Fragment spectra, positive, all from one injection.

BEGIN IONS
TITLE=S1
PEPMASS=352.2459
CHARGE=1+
93.0693 33 C7H9+
107.0848 28 C8H11+
119.0847 41 C9H11+
131.0847 28 C10H11+
145.1002 46 C11H13+
157.1002 48 C12H13+
159.0643 91 C7H11O4+
159.1157 29 C12H15+
171.1157 33 C13H15+
197.1311 28
201.1260 29
215.1417 34
281.1879 44 C20H25O+ (H9NO3 lost)
299.1986 100 C20H27O2+ (2 H2O + NH3 lost)
END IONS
Ion C20H34NO4+, likely [M+NH4]+ of C20H30O4; structure open. RT = 8.8 min

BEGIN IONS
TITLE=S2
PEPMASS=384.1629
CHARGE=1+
107.0484 60 C7H7O+
121.0639 6 C8H9O+
149.0588 46 C9H9O2+
159.0642 35 C7H11O4+
191.0689 48 C11H11O3+
209.0794 8 C11H13O4+
227.0899 5 C11H15O5+
307.1156 100 C16H19O6+ (C2H7NO2 lost)
END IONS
Ion C18H26NO8+, likely [M+NH4]+ of C18H22O8; structure open. RT = 8.6 min

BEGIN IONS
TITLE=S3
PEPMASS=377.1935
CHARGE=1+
81.0695 4
83.0851 8 C6H11+
95.0849 3
97.1006 21 C7H13+
107.0848 6 C8H11+
109.1005 3
125.0953 21 C8H13O+
143.1057 8 C8H15O2+
149.0224 100 C8H5O3+
167.0328 3
229.1785 6 C13H25O3+
235.0950 45 C13H15O4+
377.1916 20 C21H29O6+ (precursor)
END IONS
Ion formula C21H29O6+; adduct and structure open. RT = 8.9 min

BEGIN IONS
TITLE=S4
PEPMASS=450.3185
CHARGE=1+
76.0390 17 C2H6NO2+
107.0848 9 C8H11+
121.1004 9 C9H13+
135.1159 11 C10H15+
147.1158 8 C11H15+
158.0801 11 C7H12NO3+
161.1315 10 C12H17+
201.1624 8 C15H21+
211.1471 9 C16H19+
215.1781 14 C16H23+
229.1576 8 C16H21O+
321.2556 24 C24H33+
339.2661 36 C24H35O+
414.2977 100 C26H40NO3+ (2 H2O lost)
END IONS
Glycoursodeoxycholic acid, CC(CCC(=O)NCC(=O)O)C1CCC2C3C(O)CC4CC(O)CCC4(C)C3CCC12C or a close isomer (C26H43NO5, [M+H]+). RT = 8.9 min.
Structure candidates for C26H43NO5 [M+H]+, most likely first: glycodeoxycholic acid, CC(CCC(=O)NCC(=O)O)C1CCC2C3CCC4CC(O)CCC4(C)C3CC(O)C12C 30% | Glycoursodeoxycholic acid, CC(CCC(=O)NCC(=O)O)C1CCC2C3C(O)CC4CC(O)CCC4(C)C3CCC12C 11% | something else 59%

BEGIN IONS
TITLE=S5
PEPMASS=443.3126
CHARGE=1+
81.0695 100 C6H9+
83.0851 43 C6H11+
93.0693 41 C7H9+
95.0849 67 C7H11+
107.0848 46 C8H11+
109.1005 57 C8H13+
119.0848 45 C9H11+
121.1004 40 C9H13+
123.1160 43 C9H15+
145.1003 36 C11H13+
147.0795 37 C10H11O+
165.0900 56 C10H13O2+
425.3024 51 C28H41O3+ (H2O lost)
443.3176 35 C28H43O4+ (precursor)
END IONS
Ion formula C28H43O4+; adduct and structure open. RT = 8.8 min

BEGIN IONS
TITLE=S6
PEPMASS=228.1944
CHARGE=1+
81.0695 40 C6H9+
83.0851 41 C6H11+
93.0693 12 C7H9+
95.0849 100 C7H11+
97.1005 30 C7H13+
109.1005 70 C8H13+
119.0847 17 C9H11+
133.1003 22 C10H13+ (C3H13NO2 lost)
147.1158 13 C11H15+ (C2H11NO2 lost)
163.9392 24
175.1470 78 C13H19+ (2 H2O + NH3 lost)
181.9495 17
193.1574 33 C13H21O+ (H2O + NH3 lost)
228.1945 16 C13H26NO2+ (precursor)
END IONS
Ion formula C13H26NO2+; adduct and structure open. RT = 9.0 min

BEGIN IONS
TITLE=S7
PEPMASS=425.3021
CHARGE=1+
81.0695 100 C6H9+
83.0851 31 C6H11+
93.0693 38 C7H9+
95.0849 64 C7H11+
105.0692 28 C8H9+
107.0848 51 C8H11+
109.1005 50 C8H13+
119.0847 32 C9H11+
121.1004 37 C9H13+
123.1160 54 C9H15+
145.1002 28 C11H13+
159.1158 30 C12H15+
407.2922 50 C28H39O2+ (H2O lost)
425.3018 82 C28H41O3+ (precursor)
END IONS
Ion formula C28H41O3+; adduct and structure open. Co-elutes with S5, which gives this ion as a fragment: possibly formed in the source. RT = 8.8 min

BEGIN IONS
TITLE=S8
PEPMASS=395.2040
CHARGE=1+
81.0695 6 C6H9+
83.0851 20 C6H11+
87.0799 4 C5H11O+
97.1006 69 C7H13+
101.0591 5 C5H9O2+
107.0848 11 C8H11+
109.1005 5 C8H13+
111.1160 6 C8H15+
125.0953 99 C8H13O+
129.1264 5 C8H17O+
143.1057 100 C8H15O2+
149.0224 90 C8H5O3+
235.0949 13 C13H15O4+
377.1933 9 C21H29O6+ (H2O lost)
END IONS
Ion C21H31O7+, likely [M+H]+ of C21H30O7; structure open. RT = 8.9 min

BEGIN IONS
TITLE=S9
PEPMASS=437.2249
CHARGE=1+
95.0850 2 C7H11+
109.1006 3 C8H13+
120.9654 2
127.1109 3 C8H15O+
146.9808 13 C2H5NaO4P+
157.0826 18 C6H14NaO3+
159.0643 3 C7H11O4+
164.9914 2 C2H7NaO5P+
219.0380 8 C6H13NaO5P+
221.0537 8 C6H15NaO5P+
237.0485 12 C6H15NaO6P+
321.1415 3 C12H27NaO6P+
337.1366 27 C12H27NaO7P+
437.2249 100 C18H39NaO8P+ (precursor)
END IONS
Ion C18H39NaO8P+, likely [M+Na]+ of C18H39O8P; structure open. RT = 8.7 min.
Structure candidates for C18H39O8P [M+Na]+, most likely first: bis(2-butoxyethyl) 2-(3-hydroxybutoxy)ethyl phosphate, CCCCOCCOP(=O)(OCCOCCCC)OCCOCCC(C)O 10% | bis(2-butoxyethyl) 2-(4-hydroxybutoxy)ethyl phosphate, CCCCOCCOP(=O)(OCCOCCCC)OCCOCCCCO 9% | something else 81%

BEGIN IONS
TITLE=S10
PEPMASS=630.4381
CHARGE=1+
101.0592 4 C5H9O2+
103.0747 15 C5H11O2+
115.0746 3
117.0902 14 C6H13O2+
131.0694 100 C6H11O3+
175.1319 6 C9H19O3+
189.1109 7 C9H17O4+
END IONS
Ion C30H64NO12+, likely [M+NH4]+ of C30H60O12; structure open. RT = 8.9 min.
Structure candidates for C30H60O12 [M+NH4]+, most likely first: CC(O)COC(C)COC(C)COC(C)COC(C)COC(C)COC(C)COC(C)COC(C)COC(C)C(=O)O (in silico) 9% | CC(O)COC(C)COC(C)COC(C)COC(C)COC(C)COC(C)COC(C)COC(C)COCCC(=O)O 6% | something else 85%

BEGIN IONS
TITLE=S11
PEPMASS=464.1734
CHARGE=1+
101.0592 4
107.0848 4
109.1006 4
111.0434 5 C6H7O2+
112.1115 4
113.0226 11 C5H5O3+
117.0540 7 C5H9O3+
129.0539 5 C6H9O3+
159.0643 100 C7H11O4+
215.1265 18 C11H19O4+
229.0694 26 C10H13O6+
387.1259 19 C17H23O10+ (C2H7NO2 lost)
428.2748 24
429.2464 9
END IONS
Ion C19H30NO12+, likely [M+NH4]+ of C19H26O12; structure open. RT = 8.6 min

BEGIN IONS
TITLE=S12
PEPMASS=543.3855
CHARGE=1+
107.0848 43 C8H11+
125.0953 44 C8H13O+
127.1109 70 C8H15O+
149.0952 45 C10H13O+
155.1057 49 C9H15O2+
163.1107 34 C11H15O+
165.1264 44 C11H17O+
193.1575 76 C13H21O+
211.1679 41 C13H23O2+
221.1523 74 C14H21O2+
453.3333 48 C30H45O3+ (H10O5 lost)
471.3438 98 C30H47O4+ (H8O4 lost)
489.3548 100 C30H49O5+ (3 H2O lost)
507.3650 44 C30H51O6+ (2 H2O lost)
END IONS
Ion C30H55O8+, likely [M+H]+ of C30H54O8; structure open. RT = 8.9 min

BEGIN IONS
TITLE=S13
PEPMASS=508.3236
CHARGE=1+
81.0694 5 C6H9+
83.0487 4
85.0643 6 C5H9O+
86.0960 4 C5H12N+
93.0694 4
95.0850 4 C7H11+
104.1063 100 C5H14NO+
107.0848 5 C8H11+
109.1004 4 C8H13+
117.0539 6 C5H9O3+
121.1005 3
132.1010 19 C6H14NO2+
159.0645 4 C7H11O4+
508.3242 71 C28H46NO7+ (precursor)
END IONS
Ion formula C28H46NO7+; adduct and structure open. RT = 8.8 min

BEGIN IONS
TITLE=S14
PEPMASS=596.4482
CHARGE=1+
95.0849 6 C7H11+
96.0800 5 C6H10N+
107.0847 4 C8H11+
111.0796 6 C7H11O+
147.1159 4 C11H15+
156.1009 22 C8H14NO2+
294.2045 7 C17H28NO3+
312.2147 12 C17H30NO4+
500.4067 5 C32H54NO3+ (C2H8O4 lost)
518.4159 4 C32H56NO4+ (C2H6O3 lost)
542.4167 11 C34H56NO4+ (3 H2O lost)
560.4271 29 C34H58NO5+ (2 H2O lost)
578.4376 37 C34H60NO6+ (H2O lost)
596.4483 100 C34H62NO7+ (precursor)
END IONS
Ion formula C34H62NO7+; adduct and structure open. RT = 8.8 min

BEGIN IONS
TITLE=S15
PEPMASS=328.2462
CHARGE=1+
81.0695 4
95.0849 5
98.0957 3
99.0797 5
123.0796 5 C8H11O+
140.1060 29 C8H14NO+
141.0900 5
158.1165 100 C8H16NO2+
176.1269 45 C8H18NO3+
310.2356 12 C18H32NO3+ (H2O lost)
328.2461 35 C18H34NO4+ (precursor)
END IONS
Level 3: C18H33NO4 | [M+H]+ | N1C(=O)CCCCCCCC(C)OC(=O)CC(O)C1CC(C)C or isomer. RT = 8.6 min

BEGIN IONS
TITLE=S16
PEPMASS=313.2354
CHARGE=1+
81.0695 33 C6H9+
85.1008 83 C6H13+
93.0693 25 C7H9+
95.0849 35 C7H11+
107.0848 24 C8H11+
109.1005 48 C8H13+
113.0954 100 C7H13O+
121.1004 39 C9H13+
127.0746 22 C7H11O2+
139.1107 24 C9H15O+
165.1264 30 C11H17O+
183.1367 24 C11H19O2+
277.2147 45 C18H29O2+ (2 H2O lost)
295.2253 75 C18H31O3+ (H2O lost)
END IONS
Ion formula C18H33O4+; adduct and structure open. RT = 8.5 min

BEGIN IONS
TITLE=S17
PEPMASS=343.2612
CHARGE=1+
81.0695 11 C6H9+
83.0487 13 C5H7O+
95.0850 14 C7H11+
97.0642 30 C6H9O+
107.0849 9 C8H11+
109.0641 45 C7H9O+
109.1005 13 C8H13+
123.0796 12 C8H11O+
147.1158 9 C11H15+
159.1158 8 C12H15+
199.1469 10 C15H19+
307.2400 16 C23H31+ (2 H2O lost)
325.2505 28 C23H33O+ (H2O lost)
343.2610 100 C23H35O2+ (precursor)
END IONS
Ion formula C23H35O2+; adduct and structure open. Likely class: Steroids and steroid derivatives. RT = 8.6 min

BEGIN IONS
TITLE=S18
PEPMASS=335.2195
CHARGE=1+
81.0695 40 C6H9+
95.0849 46 C7H11+
107.0848 53 C8H11+
109.1005 40 C8H13+
119.0848 39 C9H11+
121.1004 34 C9H13+
123.0796 64 C8H11O+
125.0953 50 C8H13O+
149.0351 37
187.0505 39
205.0613 53
299.1990 100 C20H27O2+ (2 H2O lost)
317.2087 61 C20H29O3+ (H2O lost)
335.2179 93 C20H31O4+ (precursor)
END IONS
Ion formula C20H31O4+; adduct and structure open. RT = 8.9 min

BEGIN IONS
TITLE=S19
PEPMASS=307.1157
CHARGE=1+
107.0484 100 C7H7O+
115.1110 4
121.0640 10 C8H9O+
149.0588 53 C9H9O2+
173.1525 3
191.0690 35 C11H11O3+
209.0795 5 C11H13O4+ (C5H6O2 lost)
289.2140 4
307.1156 15 C16H19O6+ (precursor)
END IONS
Best ion formula, uncertain: C16H19O6+. RT = 8.6 min

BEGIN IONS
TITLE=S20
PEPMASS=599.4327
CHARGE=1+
81.0696 4
85.0645 4
93.0693 4
97.0642 4 C6H9O+
99.0798 8 C6H11O+
101.0954 5 C6H13O+
107.0848 4
115.0747 16 C6H11O2+
117.0903 100 C6H13O2+
175.1318 29 C9H19O3+
233.1733 9 C12H25O4+
382.2707 6
498.2392 4
581.3200 4
END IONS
PPG (10), CC(O)COC(C)COC(C)COC(C)COC(C)COC(C)COC(C)COC(C)COC(C)COC(C)CO or a close isomer (C30H62O11, [M+H]+). Likely class: Organooxygen compounds. RT = 8.7 min.
Structure candidates for C30H62O11 [M+H]+, most likely first: PPG (10), CC(O)COC(C)COC(C)COC(C)COC(C)COC(C)COC(C)COC(C)COC(C)COC(C)CO 49% | CC(O)COC(C)COC(C)COC(C)COC(C)COCC(C)OCC(C)OCC(C)OCC(C)OCC(C)O 9% | something else 42%

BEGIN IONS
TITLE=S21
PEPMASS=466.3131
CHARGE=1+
95.0850 63 C7H11+
107.0849 60 C8H11+
109.1005 100 C8H13+
121.1005 62 C9H13+
133.1004 56 C10H13+
135.1159 68 C10H15+
147.1159 54 C11H15+
159.0643 73 C7H11O4+
159.1158 62 C12H15+
161.1315 62 C12H17+
173.1315 53 C13H17+
187.1470 52 C14H19+
430.2932 99 C26H40NO4+ (2 H2O lost)
448.3058 57
END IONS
Ion formula C26H44NO6+; adduct and structure open. RT = 8.8 min

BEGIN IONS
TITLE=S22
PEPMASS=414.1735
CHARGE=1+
117.0538 3
137.0587 29 C8H9O2+
159.0642 14 C7H11O4+
179.0690 100 C10H11O3+
221.0794 23 C12H13O4+
337.1259 46 C17H21O7+ (C2H7NO2 lost)
END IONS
Ion C19H28NO9+, likely [M+NH4]+ of C19H24O9; structure open. RT = 8.6 min

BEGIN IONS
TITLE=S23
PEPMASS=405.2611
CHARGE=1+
81.0695 8 C6H9+
93.0693 14 C7H9+
95.0848 8 C7H11+
107.0849 9 C8H11+
109.1006 8 C8H13+
119.0847 6 C9H11+
121.0641 7 C8H9O+
121.1003 34 C9H13+
149.0951 11 C10H13O+
159.1158 6 C12H15+
167.1056 100 C10H15O2+
271.1676 9 C18H23O2+
289.1775 18 C18H25O3+
405.2612 18 C24H37O5+ (precursor)
END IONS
Ion C24H37O5+, likely [M+H]+ of C24H36O5; structure open. RT = 9.0 min

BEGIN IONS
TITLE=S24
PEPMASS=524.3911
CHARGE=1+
81.0694 2 C6H9+
85.0643 2 C5H9O+
95.0849 2 C7H11+
107.0848 2 C8H11+
109.0277 2 C6H5O2+
109.1005 2 C8H13+
159.0645 2 C7H11O4+
180.1371 2 C11H18NO+
210.1476 8 C12H20NO2+
240.1580 2 C13H22NO3+
444.4001 2
488.3713 4 C30H50NO4+ (2 H2O lost)
506.3806 29 C30H52NO5+ (H2O lost)
524.3914 100 C30H54NO6+ (precursor)
END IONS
Ion formula C30H54NO6+; adduct and structure open. RT = 8.8 min

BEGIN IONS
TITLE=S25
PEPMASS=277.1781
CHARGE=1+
81.0695 4
95.0849 4
107.0849 4
109.1006 3
121.1002 4
133.1002 3
137.0587 3
149.0225 4 C8H5O3+
171.1368 23 C10H19O2+
179.1056 12 C11H15O2+ (C6H10O lost)
235.1678 93 C15H23O2+ (C2H2O lost)
259.1683 3
277.1780 100 C17H25O3+ (precursor)
END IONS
Ion formula C17H25O3+; adduct and structure open. RT = 8.8 min

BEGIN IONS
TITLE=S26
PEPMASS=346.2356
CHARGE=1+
79.0539 8 C6H7+
81.0695 55 C6H9+
93.0693 12 C7H9+
95.0849 20 C7H11+
96.0438 9 C5H6NO+
105.0692 13 C8H9+
110.0594 12 C6H8NO+
111.0433 11 C6H7O2+
119.0848 26 C9H11+
123.0796 11 C8H11O+
133.1003 21 C10H13+
140.1061 19 C8H14NO+
161.1315 13 C12H17+
346.2359 100 C21H32NO3+ (precursor)
END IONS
Ion formula C21H32NO3+; adduct and structure open. RT = 8.6 min

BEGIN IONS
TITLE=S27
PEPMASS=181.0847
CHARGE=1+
91.0537 12 C7H7+ (C3H6O3 lost)
93.0693 19 C7H9+ (C3H4O3 lost)
95.0486 5 C6H7O+ (C4H6O2 lost)
103.0535 8 C8H7+ (C2H6O3 lost)
116.9711 10
121.0640 25 C8H9O+ (C2H4O2 lost)
121.1003 4
125.0589 12 C7H9O2+ (C3H4O lost)
139.0381 6 C7H7O3+ (C3H6 lost)
139.9871 4
149.0588 12 C9H9O2+ (CH4O lost)
163.1107 13
166.0614 13 C9H10O3+•
181.0847 100 C10H13O3+ (precursor)
END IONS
Ion formula C10H13O3+; adduct and structure open. RT = 8.6 min

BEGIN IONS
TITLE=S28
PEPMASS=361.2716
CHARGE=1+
81.0695 15 C6H9+
95.0849 22 C7H11+
97.0642 41 C6H9O+
107.0849 15 C8H11+
109.0642 52 C7H9O+
109.1005 19 C8H13+
111.0798 13 C7H11O+
121.1004 15 C9H13+
123.0797 13 C8H11O+
133.1003 14 C10H13+
199.1470 14 C15H19+
325.2498 20
343.2612 33
361.2722 100 C23H37O3+ (precursor)
END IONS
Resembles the [M+H]+ spectrum of 21-hydroxyprogesterone64-85-7 (CC12CCC(=O)C=C1CCC1C2CCC2(C)C(C(=O)CO)CCC12, m/z 331.2268); the precursor differs by +C2H6. Likely C23H36O3, observed as [M+H]+. The formula is firmer than the structure. RT = 8.6 min

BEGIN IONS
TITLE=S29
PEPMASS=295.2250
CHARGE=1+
81.0695 24 C6H9+
93.0693 22 C7H9+
95.0849 25 C7H11+
107.0848 24 C8H11+
109.0641 22 C7H9O+
109.1006 28 C8H13+
113.0953 19 C7H13O+
121.1003 19 C9H13+
125.0954 16 C8H13O+
127.0746 24 C7H11O2+
151.1109 16 C10H15O+
165.1264 28 C11H17O+
277.2146 71 C18H29O2+ (H2O lost)
295.2256 100 C18H31O3+ (precursor)
END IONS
Ion formula C18H31O3+; adduct and structure open. RT = 8.5 min

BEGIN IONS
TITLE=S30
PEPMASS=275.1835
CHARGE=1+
81.0695 14 C6H9+
89.0591 3
99.0798 17 C6H11O+
119.0847 3
159.0642 22 C7H11O4+
175.1470 6 C13H19+
187.1316 100 C10H19O3+ (C4H8O2 lost)
257.1723 17 C14H25O4+ (H2O lost)
END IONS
Ion C14H27O5+, likely [M+H]+ of C14H26O5; structure open. RT = 8.9 min.
Structure candidates for C14H26O5 [M+H]+, most likely first: CCC(CO)(COC(=O)C(C)C)COC(=O)C(C)C 36% | [2-(butanoyloxymethyl)-2-(hydroxymethyl)butyl] butanoate, CCCC(=O)OCC(CC)(CO)COC(=O)CCC 17% | something else 47%

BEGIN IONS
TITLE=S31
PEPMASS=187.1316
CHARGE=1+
79.0539 7 C6H7+
81.0695 34 C6H9+
89.0591 11 C4H9O2+ (C6H10O lost)
99.0798 40 C6H11O+ (C4H8O2 lost)
187.1316 100 C10H19O3+ (precursor)
END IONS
Ion formula C10H19O3+; adduct and structure open. RT = 8.9 min

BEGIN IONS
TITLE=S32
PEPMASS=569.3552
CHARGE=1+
84.0804 3
85.0644 5 C5H9O+
87.0436 17 C4H7O2+
93.0692 4
95.0850 4 C7H11+
107.0848 3
109.1005 3
121.1004 3
382.2341 5 C24H32NO3+
422.2666 6 C27H36NO3+
450.2610 98 C28H36NO4+
468.2716 100 C28H38NO5+
551.3468 16
569.3504 4 C33H49N2O6+ (precursor)
END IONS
Precursor ion composition C33H49N2O6+; no structure assigned. RT = 9.0 min

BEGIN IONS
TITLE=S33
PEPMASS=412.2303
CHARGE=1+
81.0695 12 C6H9+
83.0852 12 C6H11+
93.0693 8 C7H9+
95.0849 11 C7H11+
97.1006 45 C7H13+
101.0592 13 C5H9O2+
107.0847 14 C8H11+
109.1004 10 C8H13+
125.0953 70 C8H13O+
143.1058 100 C8H15O2+
149.0224 58 C8H5O3+
235.0949 11 C13H15O4+
377.1929 14 C21H29O6+ (H2O + NH3 lost)
394.2787 8
END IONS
Ion C21H34NO7+, likely [M+NH4]+ of C21H30O7; structure open. RT = 8.9 min

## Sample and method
Source given for the study: environmental samples
Acquired on: Q Exactive
This injection: material: sea spray aerosol; time: time point A; setting: BEAST 2018 mesocosm experiment; bloom: 2
Title: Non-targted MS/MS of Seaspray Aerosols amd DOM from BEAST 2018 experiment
Tags: DOM, Seaspray, Aerosol
